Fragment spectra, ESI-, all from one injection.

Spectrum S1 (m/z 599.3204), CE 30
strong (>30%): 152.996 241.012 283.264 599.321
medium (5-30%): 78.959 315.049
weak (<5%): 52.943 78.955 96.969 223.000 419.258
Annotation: Lipid: LPI 18:0 (C27H53O12P, [M-H]-). Eluted at 414 s.
Assigned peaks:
  m/z 78.959 O3P-
  m/z 152.996 C3H6O5P-
  m/z 241.012 C6H10O8P-
  m/z 283.264 C18H35O2-
  m/z 315.049 C9H16O10P-
  m/z 599.321 C27H52O12P- (precursor)

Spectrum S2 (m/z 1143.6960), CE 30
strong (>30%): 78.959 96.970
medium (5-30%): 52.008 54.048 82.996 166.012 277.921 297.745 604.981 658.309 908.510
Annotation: No confident match or formula. Eluted at 448 s.

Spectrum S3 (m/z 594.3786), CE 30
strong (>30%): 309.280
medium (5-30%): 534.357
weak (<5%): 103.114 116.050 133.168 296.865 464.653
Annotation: Lipid: LPC 20:1 (C28H56NO7P, [M+HCOO]-). The chain is known only by its carbons and double bonds. Eluted at 435 s.
Assigned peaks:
  m/z 309.280 C20H37O2-
  m/z 534.357 C27H53NO7P- (loss of C2H4O2)

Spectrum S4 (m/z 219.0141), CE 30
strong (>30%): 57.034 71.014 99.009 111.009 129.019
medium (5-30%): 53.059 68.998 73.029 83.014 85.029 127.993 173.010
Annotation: Ion formula C7H7O8-; adduct and structure open. Eluted at 452 s.
Assigned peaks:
  m/z 57.034 C3H5O-
  m/z 68.998 C3HO2-
  m/z 71.014 C3H3O2-
  m/z 73.029 C3H5O2-
  m/z 83.014 C4H3O2-
  m/z 85.029 C4H5O2-
  m/z 99.009 C4H3O3-
  m/z 111.009 C5H3O3-
  m/z 129.019 C5H5O4- (loss of C2H2O4)
  m/z 173.010 C6H5O6- (loss of CH2O2)

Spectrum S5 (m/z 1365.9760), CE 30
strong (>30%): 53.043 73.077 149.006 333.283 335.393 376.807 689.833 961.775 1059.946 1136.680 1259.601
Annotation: Unassigned. Eluted at 432 s.

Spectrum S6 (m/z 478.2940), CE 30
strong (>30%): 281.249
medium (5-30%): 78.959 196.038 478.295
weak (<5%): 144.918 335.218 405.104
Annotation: Fragments are those of a lysophosphatidylethanolamine. Mass fits LPE 18:1, C23H46NO7P, as [M-H]-. Eluted at 429 s.
Assigned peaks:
  m/z 78.959 O3P-
  m/z 196.038 C5H11NO5P-
  m/z 281.249 C18H33O2-
  m/z 478.295 C23H45NO7P- (precursor)

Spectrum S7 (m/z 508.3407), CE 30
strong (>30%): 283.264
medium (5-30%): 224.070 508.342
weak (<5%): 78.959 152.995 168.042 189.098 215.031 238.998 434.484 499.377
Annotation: Ion formula C25H51NO7P-; adduct and structure open. Likely class: Glycerophospholipids. Eluted at 444 s.
Assigned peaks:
  m/z 224.070 C7H15NO5P-
  m/z 283.264 C18H35O2-
  m/z 508.342 C25H51NO7P- (precursor)

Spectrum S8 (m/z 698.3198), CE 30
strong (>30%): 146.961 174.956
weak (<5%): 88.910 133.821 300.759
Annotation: No confident match or formula. Eluted at 446 s.

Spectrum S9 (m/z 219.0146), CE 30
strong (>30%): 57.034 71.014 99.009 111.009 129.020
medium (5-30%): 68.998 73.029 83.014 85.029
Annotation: Ion formula C7H7O8-; adduct and structure open. Eluted at 428 s.
Assigned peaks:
  m/z 57.034 C3H5O-
  m/z 68.998 C3HO2-
  m/z 71.014 C3H3O2-
  m/z 73.029 C3H5O2-
  m/z 83.014 C4H3O2-
  m/z 85.029 C4H5O2-
  m/z 99.009 C4H3O3-
  m/z 111.009 C5H3O3-
  m/z 129.020 C5H5O4- (loss of C2H2O4)

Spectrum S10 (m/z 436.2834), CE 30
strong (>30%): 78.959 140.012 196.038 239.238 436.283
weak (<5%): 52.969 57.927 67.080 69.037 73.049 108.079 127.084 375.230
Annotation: Ion formula C21H43NO6P-; adduct and structure open. Likely class: Glycerophospholipids. Eluted at 430 s.
Assigned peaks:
  m/z 78.959 O3P-
  m/z 140.012 C2H7NO4P-
  m/z 196.038 C5H11NO5P-
  m/z 239.238 C16H31O-
  m/z 375.230 C19H36O5P- (loss of C2H7NO)
  m/z 436.283 C21H43NO6P- (precursor)

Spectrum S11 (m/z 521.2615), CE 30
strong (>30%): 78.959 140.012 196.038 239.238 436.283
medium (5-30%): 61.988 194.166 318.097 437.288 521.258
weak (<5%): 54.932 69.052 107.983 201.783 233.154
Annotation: Not annotated. Eluted at 412 s.

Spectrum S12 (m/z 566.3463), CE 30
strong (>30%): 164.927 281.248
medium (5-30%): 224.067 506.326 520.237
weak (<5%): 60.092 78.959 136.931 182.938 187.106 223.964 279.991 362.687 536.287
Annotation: LPC 18:1, C26H52NO7P, [M+HCOO]-; lysophosphatidylcholine by its class-specific fragments. Double-bond position and branching are not determined. Eluted at 417 s.
Assigned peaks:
  m/z 281.248 C18H33O2-
  m/z 506.326 C25H49NO7P- (loss of C2H4O2)

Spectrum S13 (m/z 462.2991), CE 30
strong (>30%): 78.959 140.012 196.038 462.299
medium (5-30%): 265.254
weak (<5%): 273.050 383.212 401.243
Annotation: Ion formula C23H45NO6P-; adduct and structure open. Likely class: Glycerophospholipids. Eluted at 418 s.
Assigned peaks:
  m/z 78.959 O3P-
  m/z 140.012 C2H7NO4P-
  m/z 196.038 C5H11NO5P-
  m/z 265.254 C18H33O-
  m/z 462.299 C23H45NO6P- (precursor)

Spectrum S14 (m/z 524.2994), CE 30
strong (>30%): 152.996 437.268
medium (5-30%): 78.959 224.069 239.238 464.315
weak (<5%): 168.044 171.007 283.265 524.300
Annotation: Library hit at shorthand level: LPS 18:0 | C24H48NO9P | [M-H]-. Class: lysophosphatidylserine. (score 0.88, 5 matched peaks). Eluted at 408 s.
Assigned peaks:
  m/z 78.959 O3P-
  m/z 152.996 C3H6O5P-
  m/z 171.007 C3H8O6P-
  m/z 437.268 C21H42O7P- (loss of C3H5NO2)
  m/z 524.300 C24H47NO9P- (precursor)

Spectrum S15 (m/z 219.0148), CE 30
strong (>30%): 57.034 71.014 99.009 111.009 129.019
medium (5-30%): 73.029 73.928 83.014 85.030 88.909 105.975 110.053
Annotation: Ion formula C7H7O8-; adduct and structure open. Eluted at 441 s.
Assigned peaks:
  m/z 57.034 C3H5O-
  m/z 71.014 C3H3O2-
  m/z 73.029 C3H5O2-
  m/z 83.014 C4H3O2-
  m/z 85.030 C4H5O2-
  m/z 99.009 C4H3O3-
  m/z 111.009 C5H3O3-
  m/z 129.019 C5H5O4- (loss of C2H2O4)

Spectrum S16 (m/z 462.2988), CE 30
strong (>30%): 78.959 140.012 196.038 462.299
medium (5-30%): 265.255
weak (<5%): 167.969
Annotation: Ion formula C23H45NO6P-; adduct and structure open. Likely class: Glycerophospholipids. Eluted at 449 s.
Assigned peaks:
  m/z 78.959 O3P-
  m/z 140.012 C2H7NO4P-
  m/z 167.969 C2H3NO6P-
  m/z 196.038 C5H11NO5P-
  m/z 462.299 C23H45NO6P- (precursor)

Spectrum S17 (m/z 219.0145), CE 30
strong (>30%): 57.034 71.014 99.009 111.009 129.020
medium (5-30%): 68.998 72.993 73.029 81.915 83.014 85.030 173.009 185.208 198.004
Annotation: Ion formula C7H7O8-; adduct and structure open. Eluted at 417 s.
Assigned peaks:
  m/z 57.034 C3H5O-
  m/z 68.998 C3HO2-
  m/z 71.014 C3H3O2-
  m/z 72.993 C2HO3-
  m/z 73.029 C3H5O2-
  m/z 83.014 C4H3O2-
  m/z 85.030 C4H5O2-
  m/z 99.009 C4H3O3-
  m/z 111.009 C5H3O3-
  m/z 129.020 C5H5O4- (loss of C2H2O4)
  m/z 173.009 C6H5O6- (loss of CH2O2)

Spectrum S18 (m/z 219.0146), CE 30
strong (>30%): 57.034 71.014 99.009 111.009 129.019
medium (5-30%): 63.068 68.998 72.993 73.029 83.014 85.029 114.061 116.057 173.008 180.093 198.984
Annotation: Ion formula C7H7O8-; adduct and structure open. Eluted at 462 s.
Assigned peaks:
  m/z 57.034 C3H5O-
  m/z 68.998 C3HO2-
  m/z 71.014 C3H3O2-
  m/z 72.993 C2HO3-
  m/z 73.029 C3H5O2-
  m/z 83.014 C4H3O2-
  m/z 85.029 C4H5O2-
  m/z 99.009 C4H3O3-
  m/z 111.009 C5H3O3-
  m/z 129.019 C5H5O4- (loss of C2H2O4)

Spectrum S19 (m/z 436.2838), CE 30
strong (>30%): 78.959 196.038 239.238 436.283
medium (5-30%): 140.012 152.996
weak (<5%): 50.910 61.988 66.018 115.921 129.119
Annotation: Ion formula C21H43NO6P-; adduct and structure open. Eluted at 441 s.
Assigned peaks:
  m/z 78.959 O3P-
  m/z 140.012 C2H7NO4P-
  m/z 152.996 C3H6O5P-
  m/z 196.038 C5H11NO5P-
  m/z 239.238 C16H31O-
  m/z 436.283 C21H43NO6P- (precursor)

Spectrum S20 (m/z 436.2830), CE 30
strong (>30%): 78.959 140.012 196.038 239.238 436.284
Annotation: Ion formula C21H43NO6P-; adduct and structure open. Likely class: Glycerophospholipids. Eluted at 451 s.
Assigned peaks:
  m/z 78.959 O3P-
  m/z 140.012 C2H7NO4P-
  m/z 196.038 C5H11NO5P-
  m/z 239.238 C16H31O-
  m/z 436.284 C21H43NO6P- (precursor)

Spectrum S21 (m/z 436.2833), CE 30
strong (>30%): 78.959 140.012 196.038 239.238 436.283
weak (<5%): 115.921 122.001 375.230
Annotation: Ion formula C21H43NO6P-; adduct and structure open. Likely class: Glycerophospholipids. Eluted at 409 s.
Assigned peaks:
  m/z 78.959 O3P-
  m/z 122.001 C2H5NO3P-
  m/z 140.012 C2H7NO4P-
  m/z 196.038 C5H11NO5P-
  m/z 239.238 C16H31O-
  m/z 375.230 C19H36O5P- (loss of C2H7NO)
  m/z 436.283 C21H43NO6P- (precursor)

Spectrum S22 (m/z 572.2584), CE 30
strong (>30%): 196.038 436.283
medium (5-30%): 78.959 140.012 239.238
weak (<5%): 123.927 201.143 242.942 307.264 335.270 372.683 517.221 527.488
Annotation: Not annotated. Eluted at 413 s.

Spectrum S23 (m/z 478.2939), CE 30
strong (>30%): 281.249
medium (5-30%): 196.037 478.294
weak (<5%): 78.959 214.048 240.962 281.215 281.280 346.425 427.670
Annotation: LPE 18:1, C23H46NO7P, [M-H]-; lysophosphatidylethanolamine by its class-specific fragments. Eluted at 418 s.
Assigned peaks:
  m/z 196.037 C5H11NO5P-
  m/z 281.249 C18H33O2-
  m/z 478.294 C23H45NO7P- (precursor)

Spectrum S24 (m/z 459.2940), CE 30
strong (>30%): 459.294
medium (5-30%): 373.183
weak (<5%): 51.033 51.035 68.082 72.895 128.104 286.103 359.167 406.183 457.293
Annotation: Not annotated. Eluted at 409 s.

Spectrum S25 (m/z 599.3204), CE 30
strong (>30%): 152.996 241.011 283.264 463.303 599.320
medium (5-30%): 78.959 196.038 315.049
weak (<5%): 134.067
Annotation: lysophosphatidylinositol; LPI 18:0; C27H53O12P; [M-H]-. Eluted at 425 s.
Assigned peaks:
  m/z 78.959 O3P-
  m/z 152.996 C3H6O5P-
  m/z 241.011 C6H10O8P-
  m/z 283.264 C18H35O2-
  m/z 315.049 C9H16O10P-
  m/z 599.320 C27H52O12P- (precursor)

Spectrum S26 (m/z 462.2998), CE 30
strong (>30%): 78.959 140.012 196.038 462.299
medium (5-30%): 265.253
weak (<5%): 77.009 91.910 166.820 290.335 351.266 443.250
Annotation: Ion formula C23H45NO6P-; adduct and structure open. Likely class: Glycerophospholipids. Eluted at 439 s.
Assigned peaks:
  m/z 78.959 O3P-
  m/z 140.012 C2H7NO4P-
  m/z 196.038 C5H11NO5P-
  m/z 265.253 C18H33O-
  m/z 351.266 C18H40O4P-
  m/z 462.299 C23H45NO6P- (precursor)

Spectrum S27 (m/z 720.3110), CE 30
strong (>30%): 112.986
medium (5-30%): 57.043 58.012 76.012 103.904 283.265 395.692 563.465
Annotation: Not annotated. Eluted at 456 s.

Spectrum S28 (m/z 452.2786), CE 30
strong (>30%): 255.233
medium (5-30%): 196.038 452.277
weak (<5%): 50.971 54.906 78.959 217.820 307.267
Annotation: [M-H]- of LPE 16:0, C21H44NO7P (rule-based lipid annotation). Branching and the place of the chain on the backbone are not determined. Eluted at 411 s.
Assigned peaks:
  m/z 78.959 O3P-
  m/z 196.038 C5H11NO5P-
  m/z 255.233 C16H31O2-
  m/z 452.277 C21H43NO7P- (precursor)

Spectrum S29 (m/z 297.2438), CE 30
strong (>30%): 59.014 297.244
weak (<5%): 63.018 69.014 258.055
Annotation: Ion formula C18H33O3-; adduct and structure open. Eluted at 442 s.
Assigned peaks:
  m/z 59.014 C2H3O2-
  m/z 297.244 C18H33O3- (precursor)

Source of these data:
MS platform: Thermo Q Exactive Orbitrap
Run type: pooled QC
Method: negative mode
This injection: sample source: Heart; material: Heart; chromatography: Reversed phase; Imtakt Cadenza CD-C18 (150 x 2.1mm, 3um); treatment: High Fat Diet
Project: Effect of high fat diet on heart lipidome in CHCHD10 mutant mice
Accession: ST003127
